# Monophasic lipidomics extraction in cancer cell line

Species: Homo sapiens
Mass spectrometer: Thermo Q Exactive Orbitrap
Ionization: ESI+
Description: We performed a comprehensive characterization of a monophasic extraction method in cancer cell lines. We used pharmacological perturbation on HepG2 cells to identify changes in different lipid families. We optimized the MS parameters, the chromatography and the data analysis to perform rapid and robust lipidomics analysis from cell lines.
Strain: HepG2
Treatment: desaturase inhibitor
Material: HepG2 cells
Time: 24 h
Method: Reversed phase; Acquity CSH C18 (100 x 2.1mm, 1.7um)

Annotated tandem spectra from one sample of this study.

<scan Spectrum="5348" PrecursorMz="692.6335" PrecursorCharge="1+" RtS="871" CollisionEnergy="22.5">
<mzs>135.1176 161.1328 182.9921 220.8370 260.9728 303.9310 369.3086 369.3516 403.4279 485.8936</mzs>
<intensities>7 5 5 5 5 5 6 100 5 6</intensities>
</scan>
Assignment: Fragments are those of a cholesteryl ester. Mass fits CE 20:3, C47H78O2, as [M+NH4]+. Double-bond position and branching are not determined.
Peak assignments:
135.1176 C10H15+
161.1328 C12H17+
369.3516 C27H45+
403.4279 C29H55+

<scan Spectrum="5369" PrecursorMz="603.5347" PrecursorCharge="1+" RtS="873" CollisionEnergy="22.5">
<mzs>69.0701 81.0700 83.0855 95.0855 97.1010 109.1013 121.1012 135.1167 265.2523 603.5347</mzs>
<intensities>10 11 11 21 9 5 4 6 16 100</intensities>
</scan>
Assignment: The ion is C39H71O4+. Class: Glycerolipids. Confidence 1.00.
Peak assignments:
69.0701 C5H9+
81.0700 C6H9+
83.0855 C6H11+
95.0855 C7H11+
97.1010 C7H13+
109.1013 C8H13+
121.1012 C9H13+
135.1167 C10H15+
265.2523 C18H33O+
603.5347 C39H71O4+ (precursor)

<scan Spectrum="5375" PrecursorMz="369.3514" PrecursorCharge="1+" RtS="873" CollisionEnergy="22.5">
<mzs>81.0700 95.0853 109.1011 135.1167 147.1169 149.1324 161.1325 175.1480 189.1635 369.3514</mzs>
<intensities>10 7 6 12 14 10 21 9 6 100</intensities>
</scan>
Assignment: The ion is C27H45+. Class: Steroids and steroid derivatives. Confidence 1.00.
Peak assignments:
81.0700 C6H9+
95.0853 C7H11+
109.1011 C8H13+
135.1167 C10H15+
147.1169 C11H15+
149.1324 C11H17+
161.1325 C12H17+
175.1480 C13H19+
189.1635 C14H21+
369.3514 C27H45+ (precursor)

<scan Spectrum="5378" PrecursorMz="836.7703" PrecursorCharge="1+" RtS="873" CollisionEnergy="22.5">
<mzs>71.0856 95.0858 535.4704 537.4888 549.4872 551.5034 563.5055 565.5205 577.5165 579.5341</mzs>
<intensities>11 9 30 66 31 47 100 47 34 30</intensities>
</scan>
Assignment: triacylglycerol; TG 49:1; C52H98O6; [M+NH4]+. Sum composition; the individual chains are not resolved.
Peak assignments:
71.0856 C5H11+
95.0858 C7H11+
535.4704 C34H63O4+
537.4888 C34H65O4+
549.4872 C35H65O4+
551.5034 C35H67O4+
563.5055 C36H67O4+
565.5205 C36H69O4+
577.5165 C37H69O4+
579.5341 C37H71O4+

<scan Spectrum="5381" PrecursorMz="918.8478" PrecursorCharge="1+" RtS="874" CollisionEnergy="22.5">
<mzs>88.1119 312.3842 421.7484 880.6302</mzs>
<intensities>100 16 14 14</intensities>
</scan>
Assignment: The ion is C58H112NO6+. Class: Glycerolipids. Confidence 0.90.

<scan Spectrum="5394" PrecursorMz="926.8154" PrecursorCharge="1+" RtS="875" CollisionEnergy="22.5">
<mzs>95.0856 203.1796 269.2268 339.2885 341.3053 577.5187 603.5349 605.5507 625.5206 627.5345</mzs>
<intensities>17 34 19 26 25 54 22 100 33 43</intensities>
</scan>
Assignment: [M+NH4]+ of TG 56:5, C59H104O6 (rule-based lipid annotation). Only the total of carbons and double bonds is known.
Peak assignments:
95.0856 C7H11+
203.1796 C15H23+
269.2268 C20H29+
339.2885 C21H39O3+
341.3053 C21H41O3+
577.5187 C37H69O4+
603.5349 C39H71O4+
605.5507 C39H73O4+
625.5206 C41H69O4+
627.5345 C41H71O4+

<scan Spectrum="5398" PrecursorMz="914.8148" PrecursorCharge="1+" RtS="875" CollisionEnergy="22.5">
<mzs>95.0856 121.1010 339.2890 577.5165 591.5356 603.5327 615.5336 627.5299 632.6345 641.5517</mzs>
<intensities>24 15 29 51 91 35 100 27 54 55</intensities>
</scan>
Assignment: The ion is C58H108NO6+. Class: Glycerolipids. Confidence 0.98.
Peak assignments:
95.0856 C7H11+
121.1010 C9H13+
339.2890 C21H39O3+
577.5165 C37H69O4+
591.5356 C38H71O4+
603.5327 C39H71O4+
615.5336 C40H71O4+
632.6345 C42H82NO2+
641.5517 C42H73O4+

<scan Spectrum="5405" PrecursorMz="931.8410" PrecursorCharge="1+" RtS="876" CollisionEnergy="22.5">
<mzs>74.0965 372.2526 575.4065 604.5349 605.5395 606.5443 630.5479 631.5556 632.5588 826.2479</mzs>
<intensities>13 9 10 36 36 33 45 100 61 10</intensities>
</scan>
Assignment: The ion is C58H111N2O6+. Another ion of the same compound would help confirm this. Confidence 0.93.
Peak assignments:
74.0965 C4H12N+
372.2526 C23H34NO3+
605.5395 C38H71NO4+•
606.5443 C38H72NO4+
630.5479 C40H72NO4+
631.5556 C40H73NO4+•
632.5588 C40H74NO4+

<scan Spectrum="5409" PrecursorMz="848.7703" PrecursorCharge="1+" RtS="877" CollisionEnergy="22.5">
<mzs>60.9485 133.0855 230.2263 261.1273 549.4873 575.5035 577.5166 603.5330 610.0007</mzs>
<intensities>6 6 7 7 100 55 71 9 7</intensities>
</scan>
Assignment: triacylglycerol; TG 50:2; C53H98O6; [M+NH4]+.
Peak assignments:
549.4873 C35H65O4+
575.5035 C37H67O4+
577.5166 C37H69O4+
603.5330 C39H71O4+

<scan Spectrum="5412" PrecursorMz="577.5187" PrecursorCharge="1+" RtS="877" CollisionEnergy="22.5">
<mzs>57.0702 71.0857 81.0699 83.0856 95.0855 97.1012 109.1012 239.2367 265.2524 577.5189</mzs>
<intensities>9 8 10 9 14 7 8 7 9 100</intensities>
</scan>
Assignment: The ion is C37H69O4+. Class: Glycerolipids. Confidence 1.00.
Peak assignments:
57.0702 C4H9+
71.0857 C5H11+
81.0699 C6H9+
83.0856 C6H11+
95.0855 C7H11+
97.1012 C7H13+
109.1012 C8H13+
239.2367 C16H31O+
265.2524 C18H33O+
577.5189 C37H69O4+ (precursor)

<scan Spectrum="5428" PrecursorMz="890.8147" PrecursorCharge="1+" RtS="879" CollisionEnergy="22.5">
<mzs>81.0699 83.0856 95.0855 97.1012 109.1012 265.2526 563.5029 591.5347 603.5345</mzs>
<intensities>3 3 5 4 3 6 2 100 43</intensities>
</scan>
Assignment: Level 3: TG 53:2 | C56H104O6 | [M+NH4]+.
Peak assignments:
95.0855 C7H11+
265.2526 C18H33O+
591.5347 C38H71O4+
603.5345 C39H71O4+

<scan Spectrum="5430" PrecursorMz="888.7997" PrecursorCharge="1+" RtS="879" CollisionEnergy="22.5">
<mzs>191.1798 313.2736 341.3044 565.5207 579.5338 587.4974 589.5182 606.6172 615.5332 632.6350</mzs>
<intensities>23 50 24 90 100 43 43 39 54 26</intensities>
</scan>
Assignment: The ion is C56H106NO6+. Class: Glycerolipids. Confidence 0.96.
Peak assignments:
191.1798 C14H23+
313.2736 C19H37O3+
341.3044 C21H41O3+
565.5207 C36H69O4+
579.5338 C37H71O4+
589.5182 C38H69O4+
606.6172 C40H80NO2+
615.5332 C40H71O4+
632.6350 C42H82NO2+

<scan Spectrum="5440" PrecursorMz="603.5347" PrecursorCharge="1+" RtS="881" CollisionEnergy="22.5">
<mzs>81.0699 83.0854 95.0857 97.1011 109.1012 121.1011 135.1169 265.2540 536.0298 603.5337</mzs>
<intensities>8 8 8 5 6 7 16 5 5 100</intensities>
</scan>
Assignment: The ion is C39H71O4+. Class: Glycerolipids. Confidence 0.94.
Peak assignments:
81.0699 C6H9+
83.0854 C6H11+
95.0857 C7H11+
97.1011 C7H13+
109.1012 C8H13+
121.1011 C9H13+
135.1169 C10H15+
265.2540 C18H33O+
603.5337 C39H71O4+ (precursor)

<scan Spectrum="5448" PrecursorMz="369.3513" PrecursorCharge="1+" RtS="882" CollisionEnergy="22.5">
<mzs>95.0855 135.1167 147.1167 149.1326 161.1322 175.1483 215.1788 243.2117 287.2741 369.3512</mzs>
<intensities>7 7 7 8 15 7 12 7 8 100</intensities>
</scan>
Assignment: The ion is C27H45+. Class: Steroids and steroid derivatives. Confidence 1.00.
Peak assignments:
95.0855 C7H11+
135.1167 C10H15+
147.1167 C11H15+
149.1326 C11H17+
161.1322 C12H17+
175.1483 C13H19+
215.1788 C16H23+
243.2117 C18H27+
287.2741 C21H35+ (C6H10 lost)
369.3512 C27H45+ (precursor)

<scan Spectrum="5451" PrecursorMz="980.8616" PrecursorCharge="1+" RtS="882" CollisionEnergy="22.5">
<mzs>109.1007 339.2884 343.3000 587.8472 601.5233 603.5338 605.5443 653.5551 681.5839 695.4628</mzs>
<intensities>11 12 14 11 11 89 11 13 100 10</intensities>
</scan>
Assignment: Level 3: TG 60:6 | C63H110O6 | [M+NH4]+.
Peak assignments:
109.1007 C8H13+
339.2884 C21H39O3+
343.3000 C24H39O+
603.5338 C39H71O4+
681.5839 C45H77O4+

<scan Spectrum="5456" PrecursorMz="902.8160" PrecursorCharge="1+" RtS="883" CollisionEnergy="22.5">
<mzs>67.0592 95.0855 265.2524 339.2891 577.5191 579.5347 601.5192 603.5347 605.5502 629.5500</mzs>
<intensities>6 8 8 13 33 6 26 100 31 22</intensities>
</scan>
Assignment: Level 3: TG 54:3 | C57H104O6 | [M+NH4]+.
Peak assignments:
95.0855 C7H11+
265.2524 C18H33O+
339.2891 C21H39O3+
577.5191 C37H69O4+
579.5347 C37H71O4+
601.5192 C39H69O4+
603.5347 C39H71O4+
605.5502 C39H73O4+
629.5500 C41H73O4+

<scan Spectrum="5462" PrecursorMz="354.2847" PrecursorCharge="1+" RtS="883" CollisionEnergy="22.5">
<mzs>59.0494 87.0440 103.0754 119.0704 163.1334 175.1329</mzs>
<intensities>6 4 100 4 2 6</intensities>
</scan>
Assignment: Ion C17H40NO6+, likely [M+NH4]+ of C17H36O6; structure open. Class: Organooxygen compounds. Confidence 0.93.
Candidates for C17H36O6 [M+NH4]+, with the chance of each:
CCCCOCCOCCOCOCCOCCOCCCC 24%
something else 76%
Peak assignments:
59.0494 C3H7O+
87.0440 C4H7O2+
103.0754 C5H11O2+
119.0704 C5H11O3+
175.1329 C9H19O3+

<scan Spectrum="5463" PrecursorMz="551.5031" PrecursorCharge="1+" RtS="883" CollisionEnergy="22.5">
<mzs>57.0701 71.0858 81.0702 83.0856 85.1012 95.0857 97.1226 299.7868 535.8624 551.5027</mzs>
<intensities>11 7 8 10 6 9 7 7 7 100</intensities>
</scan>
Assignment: The ion is C35H67O4+. Class: Glycerolipids. Confidence 0.96.
Peak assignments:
57.0701 C4H9+
71.0858 C5H11+
81.0702 C6H9+
83.0856 C6H11+
85.1012 C6H13+
95.0857 C7H11+
551.5027 C35H67O4+ (precursor)

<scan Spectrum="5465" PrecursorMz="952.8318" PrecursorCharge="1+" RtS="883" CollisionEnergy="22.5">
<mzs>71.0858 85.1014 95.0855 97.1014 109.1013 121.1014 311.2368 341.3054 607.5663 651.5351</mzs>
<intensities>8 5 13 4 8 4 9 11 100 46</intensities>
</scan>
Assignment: Lipid: TG 58:6 (C61H106O6, [M+NH4]+).
Peak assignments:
71.0858 C5H11+
85.1014 C6H13+
95.0855 C7H11+
109.1013 C8H13+
311.2368 C22H31O+
341.3054 C21H41O3+
607.5663 C39H75O4+
651.5351 C43H71O4+

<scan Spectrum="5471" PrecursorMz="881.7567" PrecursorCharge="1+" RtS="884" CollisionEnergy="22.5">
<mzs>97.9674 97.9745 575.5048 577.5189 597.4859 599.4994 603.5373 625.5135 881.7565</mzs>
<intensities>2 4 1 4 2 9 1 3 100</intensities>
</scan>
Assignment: Ion C55H102NaO6+, likely [M+Na]+ of C55H102O6; structure open. Class: Glycerolipids. Confidence 0.92.
Peak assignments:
575.5048 C37H67O4+
597.4859 C37H66NaO4+
599.4994 C37H68NaO4+
603.5373 C39H71O4+
625.5135 C39H70NaO4+
881.7565 C55H102NaO6+ (precursor)

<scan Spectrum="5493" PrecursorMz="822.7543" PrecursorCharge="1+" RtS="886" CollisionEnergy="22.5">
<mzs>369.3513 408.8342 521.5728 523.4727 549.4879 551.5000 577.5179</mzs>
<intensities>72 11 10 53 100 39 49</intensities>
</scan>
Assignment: Lipid: TG 48:1 (C51H96O6, [M+NH4]+).
Peak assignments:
369.3513 C27H45+
523.4727 C33H63O4+
549.4879 C35H65O4+
551.5000 C35H67O4+
577.5179 C37H69O4+

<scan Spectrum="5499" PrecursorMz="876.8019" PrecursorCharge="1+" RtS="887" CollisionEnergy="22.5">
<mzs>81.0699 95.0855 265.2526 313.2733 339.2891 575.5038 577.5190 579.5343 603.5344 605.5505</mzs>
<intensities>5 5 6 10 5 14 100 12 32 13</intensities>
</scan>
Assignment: Lipid: TG 52:2 (C55H102O6, [M+NH4]+).
Peak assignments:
81.0699 C6H9+
95.0855 C7H11+
265.2526 C18H33O+
313.2733 C19H37O3+
339.2891 C21H39O3+
575.5038 C37H67O4+
577.5190 C37H69O4+
579.5343 C37H71O4+
603.5344 C39H71O4+
605.5505 C39H73O4+

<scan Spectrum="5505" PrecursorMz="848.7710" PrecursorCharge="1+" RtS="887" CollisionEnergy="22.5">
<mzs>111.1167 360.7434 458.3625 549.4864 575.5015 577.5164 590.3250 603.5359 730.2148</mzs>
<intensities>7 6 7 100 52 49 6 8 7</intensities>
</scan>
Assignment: Level 3: TG 50:2 | C53H98O6 | [M+NH4]+.
Peak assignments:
111.1167 C8H15+
458.3625 C29H48NO3+
549.4864 C35H65O4+
575.5015 C37H67O4+
577.5164 C37H69O4+
603.5359 C39H71O4+

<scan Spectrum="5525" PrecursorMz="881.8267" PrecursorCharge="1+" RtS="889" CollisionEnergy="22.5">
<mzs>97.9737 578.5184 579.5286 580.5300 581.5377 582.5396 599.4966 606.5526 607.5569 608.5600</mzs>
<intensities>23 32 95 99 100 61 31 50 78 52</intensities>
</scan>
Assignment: The ion is C54H109N2O6+. Another ion of the same compound would help confirm this. Confidence 0.97.
Peak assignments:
580.5300 C36H70NO4+
599.4966 C34H67N2O6+
608.5600 C38H74NO4+

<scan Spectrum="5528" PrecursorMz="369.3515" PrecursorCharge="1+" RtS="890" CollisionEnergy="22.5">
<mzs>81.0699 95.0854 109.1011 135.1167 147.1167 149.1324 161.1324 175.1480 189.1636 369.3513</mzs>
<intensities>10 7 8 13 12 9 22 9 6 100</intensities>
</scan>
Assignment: The ion is C27H45+. Class: Steroids and steroid derivatives. Possibly formed in the source. Confidence 1.00.
Peak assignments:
81.0699 C6H9+
95.0854 C7H11+
109.1011 C8H13+
135.1167 C10H15+
147.1167 C11H15+
149.1324 C11H17+
161.1324 C12H17+
175.1480 C13H19+
189.1636 C14H21+
369.3513 C27H45+ (precursor)

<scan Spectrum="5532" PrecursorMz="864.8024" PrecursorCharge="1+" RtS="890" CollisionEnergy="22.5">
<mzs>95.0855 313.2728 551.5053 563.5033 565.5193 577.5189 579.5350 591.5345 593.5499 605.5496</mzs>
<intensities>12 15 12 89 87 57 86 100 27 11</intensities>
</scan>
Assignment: triacylglycerol; TG 51:1; C54H102O6; [M+NH4]+.
Peak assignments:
95.0855 C7H11+
313.2728 C19H37O3+
551.5053 C35H67O4+
563.5033 C36H67O4+
565.5193 C36H69O4+
577.5189 C37H69O4+
579.5350 C37H71O4+
591.5345 C38H71O4+
593.5499 C38H73O4+
605.5496 C39H73O4+

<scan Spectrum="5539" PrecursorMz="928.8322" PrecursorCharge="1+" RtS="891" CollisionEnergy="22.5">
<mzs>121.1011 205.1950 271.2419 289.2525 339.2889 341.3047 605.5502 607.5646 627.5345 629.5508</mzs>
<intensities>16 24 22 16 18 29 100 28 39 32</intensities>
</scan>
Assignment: Lipid: TG 56:4 (C59H106O6, [M+NH4]+).
Peak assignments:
121.1011 C9H13+
205.1950 C15H25+
271.2419 C20H31+
289.2525 C20H33O+
339.2889 C21H39O3+
341.3047 C21H41O3+
605.5502 C39H73O4+
607.5646 C39H75O4+
627.5345 C41H71O4+
629.5508 C41H73O4+

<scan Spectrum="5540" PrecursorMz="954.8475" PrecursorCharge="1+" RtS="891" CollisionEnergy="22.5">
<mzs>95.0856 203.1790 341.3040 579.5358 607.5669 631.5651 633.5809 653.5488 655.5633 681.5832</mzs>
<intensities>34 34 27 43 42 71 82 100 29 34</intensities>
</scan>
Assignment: triacylglycerol; TG 58:5; C61H108O6; [M+NH4]+.
Peak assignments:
95.0856 C7H11+
203.1790 C15H23+
341.3040 C21H41O3+
579.5358 C37H71O4+
607.5669 C39H75O4+
631.5651 C41H75O4+
633.5809 C41H77O4+
653.5488 C43H73O4+
655.5633 C43H75O4+
681.5832 C45H77O4+

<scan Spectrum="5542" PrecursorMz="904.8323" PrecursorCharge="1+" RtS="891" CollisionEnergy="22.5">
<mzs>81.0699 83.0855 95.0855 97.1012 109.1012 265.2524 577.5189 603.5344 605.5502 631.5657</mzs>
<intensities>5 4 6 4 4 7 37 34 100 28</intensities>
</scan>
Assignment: Level 3: TG 54:2 | C57H106O6 | [M+NH4]+. Only the total of carbons and double bonds is known.
Peak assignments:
81.0699 C6H9+
95.0855 C7H11+
97.1012 C7H13+
109.1012 C8H13+
265.2524 C18H33O+
577.5189 C37H69O4+
603.5344 C39H71O4+
605.5502 C39H73O4+
631.5657 C41H75O4+

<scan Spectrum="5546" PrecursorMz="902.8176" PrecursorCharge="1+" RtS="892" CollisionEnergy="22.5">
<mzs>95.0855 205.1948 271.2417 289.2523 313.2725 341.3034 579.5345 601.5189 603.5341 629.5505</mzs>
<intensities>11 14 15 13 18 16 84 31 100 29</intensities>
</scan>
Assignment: Lipid: TG 54:3 (C57H104O6, [M+NH4]+).
Peak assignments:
95.0855 C7H11+
205.1948 C15H25+
271.2417 C20H31+
289.2523 C20H33O+
313.2725 C19H37O3+
341.3034 C21H41O3+
579.5345 C37H71O4+
601.5189 C39H69O4+
603.5341 C39H71O4+
629.5505 C41H73O4+
